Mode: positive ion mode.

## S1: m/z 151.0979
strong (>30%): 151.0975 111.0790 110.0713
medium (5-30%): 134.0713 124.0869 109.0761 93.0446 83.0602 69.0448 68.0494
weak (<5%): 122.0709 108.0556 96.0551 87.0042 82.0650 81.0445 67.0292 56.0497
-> Composition C7H11N4+; not identified further. (p = 0.99). Observed at 9.9 min.
Fragment ions: 68.0494 C4H6N+ | 69.0448 C3H5N2+ | 81.0445 C4H5N2+ | 83.0602 C4H7N2+ | 93.0446 C5H5N2+ | 109.0761 C6H9N2+ | 110.0713 C5H8N3+ | 124.0869 C6H10N3+ | 134.0713 C7H8N3+ | 151.0975 C7H11N4+ (precursor)

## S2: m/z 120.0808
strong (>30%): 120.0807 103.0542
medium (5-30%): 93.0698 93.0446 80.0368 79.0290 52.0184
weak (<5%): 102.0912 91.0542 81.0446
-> Composition C8H10N+; not identified further. (p = 1.00). Observed at 9.9 min.
Fragment ions: 52.0184 C3H2N+ | 91.0542 C7H7+ | 93.0698 C7H9+ | 103.0542 C8H7+ | 120.0807 C8H10N+ (precursor)

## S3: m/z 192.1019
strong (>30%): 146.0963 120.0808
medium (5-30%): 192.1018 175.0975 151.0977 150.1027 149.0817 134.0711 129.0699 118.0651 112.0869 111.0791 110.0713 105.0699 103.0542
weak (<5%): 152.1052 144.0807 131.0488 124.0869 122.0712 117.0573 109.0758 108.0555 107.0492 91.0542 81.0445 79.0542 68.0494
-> Composition C11H14NO2+; not identified further. (p = 1.00). Observed at 9.9 min.
Fragment ions: 68.0494 C4H6N+ | 91.0542 C7H7+ | 103.0542 C8H7+ | 105.0699 C8H9+ | 107.0492 C7H7O+ | 118.0651 C8H8N+ | 120.0808 C8H10N+ | 129.0699 C10H9+ | 146.0963 C10H12N+ | 192.1018 C11H14NO2+ (precursor)

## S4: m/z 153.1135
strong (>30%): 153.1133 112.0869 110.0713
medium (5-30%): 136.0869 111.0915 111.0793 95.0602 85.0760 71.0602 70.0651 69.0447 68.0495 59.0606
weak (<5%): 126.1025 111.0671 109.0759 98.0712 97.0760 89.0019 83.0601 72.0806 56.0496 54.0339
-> Composition C7H13N4+; not identified further. (p = 1.00). Observed at 9.9 min.
Fragment ions: 59.0606 C2H7N2+ | 68.0495 C4H6N+ | 69.0447 C3H5N2+ | 70.0651 C4H8N+ | 71.0602 C3H7N2+ | 85.0760 C4H9N2+ | 95.0602 C5H7N2+ | 109.0759 C6H9N2+ | 110.0713 C5H8N3+ | 111.0915 C6H11N2+ | 112.0869 C5H10N3+ | 136.0869 C7H10N3+ | 153.1133 C7H13N4+ (precursor)

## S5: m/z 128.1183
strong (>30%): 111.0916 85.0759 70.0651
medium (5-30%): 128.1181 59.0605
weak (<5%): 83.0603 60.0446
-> Composition C6H14N3+; not identified further. (p = 1.00). Observed at 9.9 min.
Fragment ions: 59.0605 C2H7N2+ | 70.0651 C4H8N+ | 85.0759 C4H9N2+ | 111.0916 C6H11N2+ | 128.1181 C6H14N3+ (precursor)
Candidates for C6H13N3 [M+H]+, with the chance of each: 2-(2-methyl-4,5-dihydroimidazol-1-yl)ethanamine, CC1=NCCN1CCN 10% | other 90%

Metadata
Sample origin: Mus musculus
MS platform: Q Exactive
Study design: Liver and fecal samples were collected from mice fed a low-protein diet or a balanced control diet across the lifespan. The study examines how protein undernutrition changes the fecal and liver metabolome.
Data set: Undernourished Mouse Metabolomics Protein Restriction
